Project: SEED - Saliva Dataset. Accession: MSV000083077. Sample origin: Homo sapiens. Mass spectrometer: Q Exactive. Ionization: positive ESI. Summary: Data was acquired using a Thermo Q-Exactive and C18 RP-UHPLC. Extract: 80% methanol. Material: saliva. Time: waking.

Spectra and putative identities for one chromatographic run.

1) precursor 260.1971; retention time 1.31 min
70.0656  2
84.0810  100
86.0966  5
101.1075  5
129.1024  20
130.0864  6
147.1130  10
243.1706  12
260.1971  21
Neutral formula C12H25N3O3 ([M+H]+); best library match H-Lys-Leu-OH, SMILES CC(C)CC(NC(=O)C(N)CCCCN)C(=O)O. A positional isomer or stereoisomer could give the same spectrum.
Peaks:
m/z 260.1971 C12H26N3O3+ (precursor)
m/z 243.1706 C12H23N2O3+ loss of NH3
m/z 147.1130 C6H15N2O2+
m/z 130.0864 C6H12NO2+
m/z 129.1024 C6H13N2O+
m/z 101.1075 C5H13N2+
m/z 86.0966 C5H12N+
m/z 84.0810 C5H10N+

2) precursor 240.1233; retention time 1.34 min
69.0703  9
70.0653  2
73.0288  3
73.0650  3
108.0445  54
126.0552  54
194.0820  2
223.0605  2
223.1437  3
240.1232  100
Ion formula C12H18NO4+; adduct and structure open.
Peaks:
m/z 240.1232 C12H18NO4+ (precursor)
m/z 194.0820 C10H12NO3+ loss of C2H6O
m/z 126.0552 C6H8NO2+
m/z 108.0445 C6H6NO+
m/z 73.0650 C4H9O+
m/z 73.0288 C3H5O2+
m/z 70.0653 C4H8N+
m/z 69.0703 C5H9+

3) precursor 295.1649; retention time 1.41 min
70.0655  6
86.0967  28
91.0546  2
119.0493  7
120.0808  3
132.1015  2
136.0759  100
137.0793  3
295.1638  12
Putatively H-Tyr-Leu-OH (C15H22N2O4, [M+H]+): CC(C)CC(NC(=O)C(N)Cc1ccc(O)cc1)C(=O)O The spectrum does not separate it from H-Tyr-Ile-OH (CCC(C)C(NC(=O)C(N)Cc1ccc(O)cc1)C(=O)O). Compound class: Organic acids and derivatives / Carboxylic acids and derivatives.
Peaks:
m/z 295.1638 C15H23N2O4+ (precursor)
m/z 136.0759 C8H10NO+
m/z 132.1015 C6H14NO2+
m/z 120.0808 C8H10N+
m/z 119.0493 C8H7O+
m/z 91.0546 C7H7+
m/z 86.0967 C5H12N+
m/z 70.0655 C4H8N+

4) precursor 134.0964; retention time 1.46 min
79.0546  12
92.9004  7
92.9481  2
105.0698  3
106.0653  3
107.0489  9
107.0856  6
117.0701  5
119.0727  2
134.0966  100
Ion formula C9H12N+; adduct and structure open.
Peaks:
m/z 134.0966 C9H12N+ (precursor)
m/z 119.0727 C8H9N+•
m/z 117.0701 C9H9+ loss of NH3
m/z 107.0856 C8H11+ loss of HCN
m/z 106.0653 C7H8N+ loss of C2H4
m/z 105.0698 C8H9+ loss of CH3N
m/z 79.0546 C6H7+ loss of C3H5N
Structure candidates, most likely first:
Gepefrine, CC(N)Cc1cccc(O)c1 as [M+H-H2O]+ (0.14)
Tetrahydroisoquinoline, c1ccc2c(c1)CCNC2 as [M+H]+ (0.06)
4-(3-aminopropyl)phenol, NCCCc1ccc(O)cc1 as [M+H-H2O]+ (0.03)
not listed (0.77)

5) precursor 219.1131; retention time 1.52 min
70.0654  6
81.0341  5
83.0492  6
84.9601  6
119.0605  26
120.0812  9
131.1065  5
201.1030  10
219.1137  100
Ion C12H15N2O2+, likely [M+H]+ of C12H14N2O2; structure open.
Peaks:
m/z 219.1137 C12H15N2O2+ (precursor)
m/z 201.1030 C12H13N2O+ loss of H2O
m/z 120.0812 C8H10N+ loss of C4H5NO2
m/z 119.0605 C7H7N2+
m/z 83.0492 C5H7O+
m/z 81.0341 C5H5O+
m/z 70.0654 C4H8N+
Structure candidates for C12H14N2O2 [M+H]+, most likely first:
5-(benzimidazol-1-yl)pentanoic acid, O=C(O)CCCCn1cnc2ccccc21 (0.17)
not listed (0.83)

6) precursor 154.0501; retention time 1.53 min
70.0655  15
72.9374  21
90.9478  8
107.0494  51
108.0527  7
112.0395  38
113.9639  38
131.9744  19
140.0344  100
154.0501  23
Ion C7H8NO3+, likely [M+H]+ of C7H7NO3; structure open.
Peaks:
m/z 154.0501 C7H8NO3+ (precursor)
m/z 140.0344 C6H6NO3+ loss of CH2
m/z 112.0395 C5H6NO2+ loss of C2H2O
m/z 70.0655 C4H8N+ loss of C3O3
Structure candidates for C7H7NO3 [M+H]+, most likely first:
methyl 3-hydroxypyridine-2-carboxylate, COC(=O)c1ncccc1O (0.09)
methyl 5-hydroxypyridine-2-carboxylate, COC(=O)c1ccc(O)cn1 (0.06)
methyl 4-methylidene-5-oxo-1H-pyrrole-2-carboxylate, C=C1C=C(C(=O)OC)NC1=O (0.03)
not listed (0.82)

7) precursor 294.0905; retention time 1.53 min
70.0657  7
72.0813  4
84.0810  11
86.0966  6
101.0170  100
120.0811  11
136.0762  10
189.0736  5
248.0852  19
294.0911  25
Ion C13H16N3O3S+, likely [M+H]+ of C13H15N3O3S; structure open.
Peaks:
m/z 294.0911 C13H16N3O3S+ (precursor)
m/z 248.0852 C12H14N3OS+ loss of CH2O2
m/z 189.0736 C12H13S+
m/z 136.0762 C8H10NO+
m/z 120.0811 C8H10N+
m/z 101.0170 C3H5N2S+
m/z 86.0966 C5H12N+
m/z 84.0810 C5H10N+
m/z 72.0813 C4H10N+
m/z 70.0657 C4H8N+
Structure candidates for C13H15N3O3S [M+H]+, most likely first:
NC1=NC(C(=O)NC(Cc2ccccc2)C(=O)O)CS1 (in silico) (0.21)
not listed (0.79)

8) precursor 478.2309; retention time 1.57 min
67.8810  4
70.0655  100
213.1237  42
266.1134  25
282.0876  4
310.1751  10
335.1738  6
Ion C22H32N5O7+, likely [M+H]+ of C22H31N5O7; structure open.
Peaks:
m/z 266.1134 C12H16N3O4+
m/z 213.1237 C10H17N2O3+
m/z 70.0655 C4H8N+
Structure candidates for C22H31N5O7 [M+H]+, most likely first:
O=C1CCC(C(=O)NCC(=O)N2CCCC2C(=O)N2CCCC2C(=O)N2CCCC2C(=O)O)N1 (in silico) (0.20)
not listed (0.80)

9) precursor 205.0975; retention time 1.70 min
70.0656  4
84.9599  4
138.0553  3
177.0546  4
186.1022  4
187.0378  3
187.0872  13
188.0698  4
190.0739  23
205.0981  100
Ion formula C11H13N2O2+; adduct and structure open.
Peaks:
m/z 205.0981 C11H13N2O2+ (precursor)
m/z 190.0739 C10H10N2O2+•
m/z 187.0872 C11H11N2O+ loss of H2O
m/z 138.0553 C7H8NO2+ loss of C4H5N
m/z 70.0656 C4H8N+
Structure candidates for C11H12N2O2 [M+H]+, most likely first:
4-(dimethylamino)-2-methylisoindole-1,3-dione, CN1C(=O)c2cccc(N(C)C)c2C1=O (0.19)
not listed (0.81)

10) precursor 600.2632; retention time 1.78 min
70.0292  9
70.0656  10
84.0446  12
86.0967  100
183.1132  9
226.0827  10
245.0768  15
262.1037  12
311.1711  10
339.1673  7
Ion C24H38N7O11+, likely [M+H]+ of C24H37N7O11; structure open.
Peaks:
m/z 339.1673 C15H23N4O5+
m/z 262.1037 C9H16N3O6+
m/z 245.0768 C9H13N2O6+
m/z 226.0827 C9H12N3O4+
m/z 183.1132 C9H15N2O2+
m/z 86.0967 C5H12N+
m/z 84.0446 C4H6NO+
m/z 70.0656 C4H8N+
m/z 70.0292 C3H4NO+

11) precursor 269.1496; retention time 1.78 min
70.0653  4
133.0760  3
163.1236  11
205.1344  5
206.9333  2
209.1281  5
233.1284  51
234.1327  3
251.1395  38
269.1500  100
Ion C13H21N2O4+, likely [M+H]+ of C13H20N2O4; structure open.
Peaks:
m/z 269.1500 C13H21N2O4+ (precursor)
m/z 251.1395 C13H19N2O3+ loss of H2O
m/z 233.1284 C13H17N2O2+ loss of 2 H2O
m/z 209.1281 C11H17N2O2+ loss of C2H4O2
m/z 205.1344 C12H17N2O+ loss of CH2O2 + H2O
m/z 163.1236 C10H15N2+
m/z 133.0760 C8H9N2+
m/z 70.0653 C4H8N+

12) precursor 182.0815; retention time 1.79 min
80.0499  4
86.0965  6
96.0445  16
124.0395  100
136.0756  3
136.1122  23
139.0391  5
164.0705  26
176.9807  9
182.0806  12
Ion C9H12NO3+, likely [M+H]+ of C9H11NO3; structure open.
Peaks:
m/z 182.0806 C9H12NO3+ (precursor)
m/z 164.0705 C9H10NO2+ loss of H2O
m/z 139.0391 C7H7O3+ loss of C2H5N
m/z 124.0395 C6H6NO2+ loss of C3H6O
m/z 96.0445 C5H6NO+ loss of C4H6O2
m/z 80.0499 C5H6N+
Structure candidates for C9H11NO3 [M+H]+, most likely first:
3-hydroxypropyl pyridine-2-carboxylate, O=C(OCCCO)c1ccccn1 (0.41)
3-hydroxypropyl pyridine-4-carboxylate, O=C(OCCCO)c1ccncc1 (0.09)
CC(O)COC(=O)c1ccncc1 (in silico) (0.05)
not listed (0.45)

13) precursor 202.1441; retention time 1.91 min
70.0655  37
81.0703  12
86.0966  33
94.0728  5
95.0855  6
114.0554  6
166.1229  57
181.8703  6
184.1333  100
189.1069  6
Ion C10H20NO3+, likely [M+H]+ of C10H19NO3; structure open.
Peaks:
m/z 184.1333 C10H18NO2+ loss of H2O
m/z 166.1229 C10H16NO+ loss of 2 H2O
m/z 114.0554 C5H8NO2+ loss of C5H12O
m/z 95.0855 C7H11+
m/z 86.0966 C5H12N+
m/z 81.0703 C6H9+
m/z 70.0655 C4H8N+

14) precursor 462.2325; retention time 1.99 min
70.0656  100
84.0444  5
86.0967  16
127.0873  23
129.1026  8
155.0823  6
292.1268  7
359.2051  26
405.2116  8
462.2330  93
Ion C20H33N5NaO6+, likely [M+Na]+ of C20H33N5O6; structure open. Class: Polypeptides. Another ion of the same compound would help confirm this.
Peaks:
m/z 462.2330 C20H33N5NaO6+ (precursor)
m/z 405.2116 C18H30N4NaO5+ loss of C2H3NO
m/z 359.2051 C17H28N4NaO3+
m/z 292.1268 C12H19N3NaO4+
m/z 155.0823 C7H11N2O2+
m/z 129.1026 C6H13N2O+
m/z 127.0873 C6H11N2O+
m/z 86.0967 C5H12N+
m/z 84.0444 C4H6NO+
m/z 70.0656 C4H8N+

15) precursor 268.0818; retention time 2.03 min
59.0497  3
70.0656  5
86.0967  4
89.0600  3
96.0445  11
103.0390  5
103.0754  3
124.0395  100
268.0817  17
Ion formula C12H14NO6+; adduct and structure open.
Peaks:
m/z 268.0817 C12H14NO6+ (precursor)
m/z 124.0395 C6H6NO2+
m/z 103.0390 C4H7O3+
m/z 96.0445 C5H6NO+
m/z 70.0656 C4H8N+

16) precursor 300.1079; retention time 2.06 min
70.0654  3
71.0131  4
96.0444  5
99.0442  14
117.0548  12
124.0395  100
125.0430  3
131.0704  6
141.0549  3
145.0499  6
Ion formula C13H18NO7+; adduct and structure open.
Peaks:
m/z 145.0499 C6H9O4+
m/z 131.0704 C6H11O3+
m/z 124.0395 C6H6NO2+
m/z 117.0548 C5H9O3+
m/z 99.0442 C5H7O2+
m/z 96.0444 C5H6NO+

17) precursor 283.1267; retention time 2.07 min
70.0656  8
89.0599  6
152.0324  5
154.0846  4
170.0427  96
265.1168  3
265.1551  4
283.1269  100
Ion C11H20N2NaO5+, likely [M+Na]+ of C11H20N2O5; structure open.
Peaks:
m/z 283.1269 C11H20N2NaO5+ (precursor)
m/z 170.0427 C5H9NNaO4+
m/z 154.0846 C6H13NNaO2+
m/z 152.0324 C5H7NNaO3+
m/z 89.0599 C4H9O2+
m/z 70.0656 C4H8N+
Structure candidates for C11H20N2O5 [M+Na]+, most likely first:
Isoleucylglutamate, CCC(C)C(N)C(=O)NC(CCC(=O)O)C(=O)O (0.07)
Leu-Glu, CC(C)CC(N)C(=O)NC(CCC(=O)O)C(=O)O (0.04)
not listed (0.89)

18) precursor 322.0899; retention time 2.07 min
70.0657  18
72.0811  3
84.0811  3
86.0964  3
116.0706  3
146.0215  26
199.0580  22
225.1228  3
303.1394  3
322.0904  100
Ion C13H17NNaO7+, likely [M+Na]+ of C13H17NO7; structure open.
Peaks:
m/z 322.0904 C13H17NNaO7+ (precursor)
m/z 199.0580 C7H12NaO5+
m/z 146.0215 C6H5NNaO2+
m/z 116.0706 C5H10NO2+
m/z 86.0964 C5H12N+
m/z 84.0811 C5H10N+
m/z 72.0811 C4H10N+
m/z 70.0657 C4H8N+
Structure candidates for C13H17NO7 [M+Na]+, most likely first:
COC1C(O)C(O)C(O)C(O)C1OC(=O)c1cccnc1 (0.21)
COC1OC(COC(=O)c2ccccn2)C(O)C(O)C1O (0.13)
COC1OC(COC(=O)c2cccnc2)C(O)C(O)C1O (in silico) (0.13)
not listed (0.53)

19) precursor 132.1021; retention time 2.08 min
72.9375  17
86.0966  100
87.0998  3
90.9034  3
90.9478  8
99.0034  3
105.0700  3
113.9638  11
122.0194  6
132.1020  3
Ion C6H14NO2+, likely [M+H]+ of C6H13NO2; structure open. Class: Carboxylic acids and derivatives.
Peaks:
m/z 132.1020 C6H14NO2+ (precursor)
m/z 86.0966 C5H12N+ loss of CH2O2
Structure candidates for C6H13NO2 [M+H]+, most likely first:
Leucine, CC(C)CC(N)C(=O)O (0.14)
Isoleucine, CCC(C)C(N)C(=O)O (0.12)
Norleucine, CCCCC(N)C(=O)O (0.05)
not listed (0.69)

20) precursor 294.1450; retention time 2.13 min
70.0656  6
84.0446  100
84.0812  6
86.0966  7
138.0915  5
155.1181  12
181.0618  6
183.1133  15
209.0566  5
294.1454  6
Ion formula C14H20N3O4+; adduct and structure open.
Peaks:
m/z 294.1454 C14H20N3O4+ (precursor)
m/z 209.0566 C9H9N2O4+ loss of C5H11N
m/z 183.1133 C9H15N2O2+
m/z 181.0618 C8H9N2O3+
m/z 155.1181 C8H15N2O+
m/z 138.0915 C8H12NO+
m/z 86.0966 C5H12N+
m/z 84.0812 C5H10N+
m/z 84.0446 C4H6NO+
m/z 70.0656 C4H8N+

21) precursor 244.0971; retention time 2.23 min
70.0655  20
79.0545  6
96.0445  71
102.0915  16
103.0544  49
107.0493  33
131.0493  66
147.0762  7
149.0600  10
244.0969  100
Ion formula C14H14NO3+; adduct and structure open.
Peaks:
m/z 244.0969 C14H14NO3+ (precursor)
m/z 149.0600 C9H9O2+ loss of C5H5NO
m/z 131.0493 C9H7O+
m/z 107.0493 C7H7O+
m/z 103.0544 C8H7+
m/z 96.0445 C5H6NO+
m/z 79.0545 C6H7+
m/z 70.0655 C4H8N+
Structure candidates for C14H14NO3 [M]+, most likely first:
2-(3-hydroxypyridin-1-ium-1-yl)-3-phenylpropanoate, O=C(O)C(Cc1ccccc1)[n+]1cccc(O)c1 (0.30)
not listed (0.70)

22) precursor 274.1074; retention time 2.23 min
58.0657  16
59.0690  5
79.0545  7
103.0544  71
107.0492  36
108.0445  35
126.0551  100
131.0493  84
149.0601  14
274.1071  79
Ion formula C15H16NO4+; adduct and structure open.
Peaks:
m/z 274.1071 C15H16NO4+ (precursor)
m/z 149.0601 C9H9O2+
m/z 131.0493 C9H7O+
m/z 126.0551 C6H8NO2+
m/z 108.0445 C6H6NO+
m/z 107.0492 C7H7O+
m/z 103.0544 C8H7+
m/z 79.0545 C6H7+
m/z 58.0657 C3H8N+
Structure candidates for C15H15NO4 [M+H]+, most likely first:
Cc1cc(O)cc(=O)n1C(Cc1ccccc1)C(=O)O (0.15)
Cc1c(O)c(=O)ccn1C(Cc1ccccc1)C(=O)O (0.15)
not listed (0.70)

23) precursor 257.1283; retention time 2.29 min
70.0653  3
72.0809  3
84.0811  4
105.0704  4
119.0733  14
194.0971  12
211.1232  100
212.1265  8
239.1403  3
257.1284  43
Ion formula C15H17N2O2+; adduct and structure open.
Peaks:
m/z 257.1284 C15H17N2O2+ (precursor)
m/z 211.1232 C14H15N2+ loss of CH2O2
m/z 194.0971 C14H12N+ loss of CH5NO2
m/z 119.0733 C8H9N+•

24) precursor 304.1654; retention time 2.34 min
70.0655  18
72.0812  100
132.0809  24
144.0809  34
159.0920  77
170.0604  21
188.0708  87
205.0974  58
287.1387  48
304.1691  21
Tentative: Val-trp (C16H21N3O3, [M+H]+), CC(C)C(N)C(=O)NC(Cc1c[nH]c2ccccc12)C(=O)O, or a close isomer.
Peaks:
m/z 304.1691 C16H22N3O3+ (precursor)
m/z 287.1387 C16H19N2O3+ loss of NH3
m/z 205.0974 C11H13N2O2+ loss of C5H9NO
m/z 188.0708 C11H10NO2+
m/z 170.0604 C11H8NO+
m/z 159.0920 C10H11N2+
m/z 144.0809 C10H10N+
m/z 132.0809 C9H10N+
m/z 72.0812 C4H10N+
m/z 70.0655 C4H8N+

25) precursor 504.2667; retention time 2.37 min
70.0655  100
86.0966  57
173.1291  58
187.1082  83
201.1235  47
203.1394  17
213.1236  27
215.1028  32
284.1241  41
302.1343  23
Ion C21H38N5O9+, likely [M+H]+ of C21H37N5O9; structure open. Class: Carboxylic acids and derivatives.
Peaks:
m/z 302.1343 C12H20N3O6+
m/z 284.1241 C12H18N3O5+
m/z 215.1028 C9H15N2O4+
m/z 213.1236 C10H17N2O3+
m/z 203.1394 C9H19N2O3+
m/z 201.1235 C9H17N2O3+
m/z 187.1082 C8H15N2O3+
m/z 173.1291 C8H17N2O2+
m/z 86.0966 C5H12N+
m/z 70.0655 C4H8N+

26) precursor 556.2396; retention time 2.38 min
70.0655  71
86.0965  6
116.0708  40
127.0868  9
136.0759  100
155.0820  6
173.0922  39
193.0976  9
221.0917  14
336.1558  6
Ion C27H34N5O8+, likely [M+H]+ of C27H33N5O8; structure open. Class: Polypeptides.
Peaks:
m/z 336.1558 C16H22N3O5+
m/z 221.0917 C11H13N2O3+
m/z 193.0976 C10H13N2O2+
m/z 173.0922 C7H13N2O3+
m/z 155.0820 C7H11N2O2+
m/z 136.0759 C8H10NO+
m/z 127.0868 C6H11N2O+
m/z 116.0708 C5H10NO2+
m/z 86.0965 C5H12N+
m/z 70.0655 C4H8N+
Structure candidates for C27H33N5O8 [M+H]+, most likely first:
NC(Cc1ccc(O)cc1)C(=O)NCC(=O)NC(Cc1ccc(O)cc1)C(=O)NCC(=O)N1CCCC1C(=O)O (in silico) (0.05)
NCC(=O)NC(Cc1ccc(O)cc1)C(=O)NC(Cc1ccc(O)cc1)C(=O)N1CCCC1C(=O)NCC(=O)O (0.05)
not listed (0.90)

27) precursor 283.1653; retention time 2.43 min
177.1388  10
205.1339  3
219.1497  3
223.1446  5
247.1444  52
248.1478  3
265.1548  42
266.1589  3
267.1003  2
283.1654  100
Ion C14H23N2O4+, likely [M+H]+ of C14H22N2O4; structure open.
Peaks:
m/z 283.1654 C14H23N2O4+ (precursor)
m/z 265.1548 C14H21N2O3+ loss of H2O
m/z 247.1444 C14H19N2O2+ loss of 2 H2O
m/z 223.1446 C12H19N2O2+ loss of C2H4O2
m/z 219.1497 C13H19N2O+ loss of CH2O2 + H2O
m/z 205.1339 C12H17N2O+ loss of C2H6O3
m/z 177.1388 C11H17N2+

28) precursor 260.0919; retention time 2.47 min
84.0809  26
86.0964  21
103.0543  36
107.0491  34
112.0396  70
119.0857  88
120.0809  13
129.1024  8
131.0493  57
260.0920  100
Ion C14H14NO4+, likely [M+H]+ of C14H13NO4; structure open.
Peaks:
m/z 260.0920 C14H14NO4+ (precursor)
m/z 131.0493 C9H7O+
m/z 120.0809 C8H10N+
m/z 119.0857 C9H11+
m/z 112.0396 C5H6NO2+
m/z 107.0491 C7H7O+
m/z 103.0543 C8H7+
Structure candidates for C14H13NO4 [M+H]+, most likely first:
2-(furan-2-carbonylamino)-3-phenylpropanoic acid, O=C(NC(Cc1ccccc1)C(=O)O)c1ccco1 (0.15)
not listed (0.85)

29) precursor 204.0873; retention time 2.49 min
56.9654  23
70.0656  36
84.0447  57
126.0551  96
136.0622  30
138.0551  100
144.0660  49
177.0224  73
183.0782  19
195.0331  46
Ion formula C8H14NO5+; adduct and structure open.
Peaks:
m/z 144.0660 C6H10NO3+ loss of C2H4O2
m/z 138.0551 C7H8NO2+ loss of CH6O3
m/z 126.0551 C6H8NO2+ loss of C2H6O3
m/z 84.0447 C4H6NO+
m/z 70.0656 C4H8N+
Structure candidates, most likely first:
N-acetylglucosamine, CC(=O)NC1C(O)OC(CO)C(O)C1O as [M+H-H2O]+ (0.15)
N-Acetyl-D-Mannosamine, CC(=O)NC(C=O)C(O)C(O)C(O)CO as [M+H-H2O]+ (0.09)
2-Acetamidoglucal, CC(=O)NC1=COC(CO)C(O)C1O as [M+H]+ (0.06)
CC(=O)NC1C(O)C(O)OC(CO)C1O as [M+H-H2O]+ (0.04)
not listed (0.66)

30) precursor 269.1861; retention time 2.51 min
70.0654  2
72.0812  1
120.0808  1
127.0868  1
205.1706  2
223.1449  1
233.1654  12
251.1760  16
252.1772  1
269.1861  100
Ion formula C14H25N2O3+; adduct and structure open.
Peaks:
m/z 269.1861 C14H25N2O3+ (precursor)
m/z 251.1760 C14H23N2O2+ loss of H2O
m/z 233.1654 C14H21N2O+ loss of 2 H2O
m/z 205.1706 C13H21N2+ loss of CH2O2 + H2O
m/z 127.0868 C6H11N2O+
m/z 120.0808 C8H10N+
m/z 70.0654 C4H8N+

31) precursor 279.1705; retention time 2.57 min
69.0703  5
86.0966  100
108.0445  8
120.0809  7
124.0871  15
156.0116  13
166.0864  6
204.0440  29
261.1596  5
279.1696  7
Ion C15H23N2O3+, likely [M+H]+ of C15H22N2O3; structure open. Class: Carboxylic acids and derivatives.
Peaks:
m/z 279.1696 C15H23N2O3+ (precursor)
m/z 261.1596 C15H21N2O2+ loss of H2O
m/z 166.0864 C9H12NO2+
m/z 120.0809 C8H10N+
m/z 108.0445 C6H6NO+
m/z 86.0966 C5H12N+
m/z 69.0703 C5H9+
Structure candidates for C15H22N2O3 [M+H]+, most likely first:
H-Ile-Phe, CCC(C)C(N)C(=O)NC(Cc1ccccc1)C(=O)O (0.16)
H-Leu-Phe-OH, CC(C)CC(N)C(=O)NC(Cc1ccccc1)C(=O)O (0.12)
not listed (0.72)

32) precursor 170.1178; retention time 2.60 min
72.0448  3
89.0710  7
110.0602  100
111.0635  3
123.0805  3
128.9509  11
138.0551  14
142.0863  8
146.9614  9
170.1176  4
Ion formula C9H16NO2+; adduct and structure open.
Peaks:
m/z 170.1176 C9H16NO2+ (precursor)
m/z 142.0863 C7H12NO2+ loss of C2H4
m/z 110.0602 C6H8NO+ loss of C3H8O

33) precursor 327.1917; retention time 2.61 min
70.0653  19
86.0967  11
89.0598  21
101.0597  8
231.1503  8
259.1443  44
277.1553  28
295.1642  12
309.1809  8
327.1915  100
Tentative composition C16H27N2O5+.
Peaks:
m/z 327.1915 C16H27N2O5+ (precursor)
m/z 309.1809 C16H25N2O4+ loss of H2O
m/z 277.1553 C15H21N2O3+ loss of CH6O2
m/z 259.1443 C15H19N2O2+ loss of CH8O3
m/z 231.1503 C14H19N2O+ loss of C2H8O4
m/z 101.0597 C5H9O2+
m/z 89.0598 C4H9O2+
m/z 86.0967 C5H12N+
m/z 70.0653 C4H8N+

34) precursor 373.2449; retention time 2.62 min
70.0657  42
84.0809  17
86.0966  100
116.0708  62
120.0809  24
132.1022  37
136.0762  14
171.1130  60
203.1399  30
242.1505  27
Ion C17H33N4O5+, likely [M+H]+ of C17H32N4O5; structure open.
Peaks:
m/z 242.1505 C11H20N3O3+
m/z 203.1399 C9H19N2O3+
m/z 171.1130 C8H15N2O2+
m/z 136.0762 C8H10NO+
m/z 132.1022 C6H14NO2+
m/z 120.0809 C8H10N+
m/z 116.0708 C5H10NO2+
m/z 86.0966 C5H12N+
m/z 84.0809 C5H10N+
m/z 70.0657 C4H8N+

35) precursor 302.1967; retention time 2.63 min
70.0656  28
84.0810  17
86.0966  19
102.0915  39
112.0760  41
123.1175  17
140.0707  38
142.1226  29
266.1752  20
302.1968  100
Ion formula C15H28NO5+; adduct and structure open.
Peaks:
m/z 302.1968 C15H28NO5+ (precursor)
m/z 266.1752 C15H24NO3+ loss of 2 H2O
m/z 142.1226 C8H16NO+
m/z 140.0707 C7H10NO2+
m/z 123.1175 C9H15+
m/z 112.0760 C6H10NO+
m/z 102.0915 C5H12NO+
m/z 86.0966 C5H12N+
m/z 84.0810 C5H10N+
m/z 70.0656 C4H8N+

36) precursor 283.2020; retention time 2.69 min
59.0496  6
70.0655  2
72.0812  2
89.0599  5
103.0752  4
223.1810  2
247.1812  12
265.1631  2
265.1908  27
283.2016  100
Ion C15H27N2O3+, likely [M+H]+ of C15H26N2O3; structure open.
Peaks:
m/z 283.2016 C15H27N2O3+ (precursor)
m/z 265.1908 C15H25N2O2+ loss of H2O
m/z 247.1812 C15H23N2O+ loss of 2 H2O
m/z 223.1810 C13H23N2O+ loss of C2H4O2
m/z 103.0752 C5H11O2+
m/z 72.0812 C4H10N+
m/z 70.0655 C4H8N+
m/z 59.0496 C3H7O+
Structure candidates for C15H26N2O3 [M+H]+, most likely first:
Cadiamine, OCC1CC(C2CCCC(O)=N2)CN2CCC(O)CC12 (0.12)
not listed (0.88)

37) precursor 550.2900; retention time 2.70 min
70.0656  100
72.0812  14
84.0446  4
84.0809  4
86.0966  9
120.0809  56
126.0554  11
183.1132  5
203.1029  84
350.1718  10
Ion C26H40N5O8+, likely [M+H]+ of C26H39N5O8; structure open.
Peaks:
m/z 350.1718 C17H24N3O5+
m/z 203.1029 C8H15N2O4+
m/z 183.1132 C9H15N2O2+
m/z 126.0554 C6H8NO2+
m/z 120.0809 C8H10N+
m/z 86.0966 C5H12N+
m/z 84.0809 C5H10N+
m/z 84.0446 C4H6NO+
m/z 72.0812 C4H10N+
m/z 70.0656 C4H8N+
Structure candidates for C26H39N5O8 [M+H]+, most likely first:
CC(C)C(N)C(=O)NC(C(=O)NC(Cc1ccccc1)C(=O)N1CCCC1C(=O)NC(CO)C(=O)O)C(C)O (in silico) (0.10)
not listed (0.90)

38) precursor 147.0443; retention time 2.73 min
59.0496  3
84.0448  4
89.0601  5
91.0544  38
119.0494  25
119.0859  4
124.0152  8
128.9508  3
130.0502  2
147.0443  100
Ion formula C9H7O2+; adduct and structure open.
Peaks:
m/z 147.0443 C9H7O2+ (precursor)
m/z 119.0494 C8H7O+ loss of CO
m/z 91.0544 C7H7+ loss of C2O2
